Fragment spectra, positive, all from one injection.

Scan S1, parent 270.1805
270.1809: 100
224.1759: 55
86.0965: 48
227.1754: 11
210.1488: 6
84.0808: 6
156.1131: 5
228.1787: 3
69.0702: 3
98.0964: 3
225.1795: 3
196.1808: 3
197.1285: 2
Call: Ion C13H24N3O3+, likely [M+H]+ of C13H23N3O3; structure open. Confidence 0.84. Elutes at 3.0 min.
Peak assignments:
- 69.0702 = C5H9+
- 84.0808 = C5H10N+ loss of C8H14N2O3
- 86.0965 = C5H12N+ loss of C8H12N2O3
- 98.0964 = C6H12N+ loss of C7H12N2O3
- 156.1131 = C7H14N3O+ loss of C6H10O2
- 196.1808 = C11H22N3+ loss of C2H2O3
- 197.1285 = C10H17N2O2+ loss of C3H7NO
- 210.1488 = C12H20NO2+ loss of CH4N2O
- 224.1759 = C12H22N3O+ loss of CH2O2
- 227.1754 = C12H23N2O2+ loss of HNCO
- 270.1809 = C13H24N3O3+ precursor

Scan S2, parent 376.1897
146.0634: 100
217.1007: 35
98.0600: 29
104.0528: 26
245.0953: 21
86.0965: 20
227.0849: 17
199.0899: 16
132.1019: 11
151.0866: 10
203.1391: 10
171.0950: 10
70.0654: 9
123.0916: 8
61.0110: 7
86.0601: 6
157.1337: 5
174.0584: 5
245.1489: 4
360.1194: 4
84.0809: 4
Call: Ion C16H30N3O5S+, likely [M+H]+ of C16H29N3O5S; structure open. Confidence 0.99. Elutes at 3.0 min.
Structure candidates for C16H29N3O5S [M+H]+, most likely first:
- CSCCC(NC(C)=O)C(=O)NC(C)C(=O)NC(CC(C)C)C(=O)O (in silico) 7%
- CCC(C)C(NC(=O)C(C)NC(=O)C(CCSC)NC(C)=O)C(=O)O (in silico) 4%
- other 89%
Peak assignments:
- 61.0110 = C2H5S+
- 70.0654 = C4H8N+
- 84.0809 = C5H10N+
- 86.0601 = C4H8NO+
- 86.0965 = C5H12N+
- 98.0600 = C5H8NO+
- 104.0528 = C4H10NS+
- 123.0916 = C7H11N2+
- 132.1019 = C6H14NO2+
- 146.0634 = C6H12NOS+
- 151.0866 = C8H11N2O+
- 157.1337 = C8H17N2O+
- 171.0950 = C8H15N2S+
- 174.0584 = C7H12NO2S+
- 199.0899 = C9H15N2OS+ loss of C7H15NO4
- 203.1391 = C9H19N2O3+ loss of C7H11NO2S
- 217.1007 = C9H17N2O2S+ loss of C7H13NO3
- 227.0849 = C10H15N2O2S+ loss of C6H15NO3
- 245.0953 = C10H17N2O3S+ loss of C6H13NO2
- 245.1489 = C11H21N2O4+ loss of C5H9NOS

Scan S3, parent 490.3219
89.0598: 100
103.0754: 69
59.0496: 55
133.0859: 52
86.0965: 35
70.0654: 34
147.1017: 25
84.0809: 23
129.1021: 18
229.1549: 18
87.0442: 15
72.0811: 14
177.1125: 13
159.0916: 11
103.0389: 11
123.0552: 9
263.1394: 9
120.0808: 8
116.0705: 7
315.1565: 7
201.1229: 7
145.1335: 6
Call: Ion formula C21H48NO11+; adduct and structure open. Confidence 1.00. Elutes at 3.1 min.
Peak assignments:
- 59.0496 = C3H7O+
- 87.0442 = C4H7O2+
- 89.0598 = C4H9O2+
- 103.0389 = C4H7O3+
- 103.0754 = C5H11O2+
- 147.1017 = C7H15O3+
- 177.1125 = C8H17O4+

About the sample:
Sample origin: Homo sapiens
MS platform: Q Exactive
Study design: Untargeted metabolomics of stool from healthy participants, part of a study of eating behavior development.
Method: C18 RP-UHPLC, Q Exactive, positive mode
Material: stool
Clinical group: healthy
Extract: ethanol-water (9:1)
Project: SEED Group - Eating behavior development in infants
Tags: Metabolomics
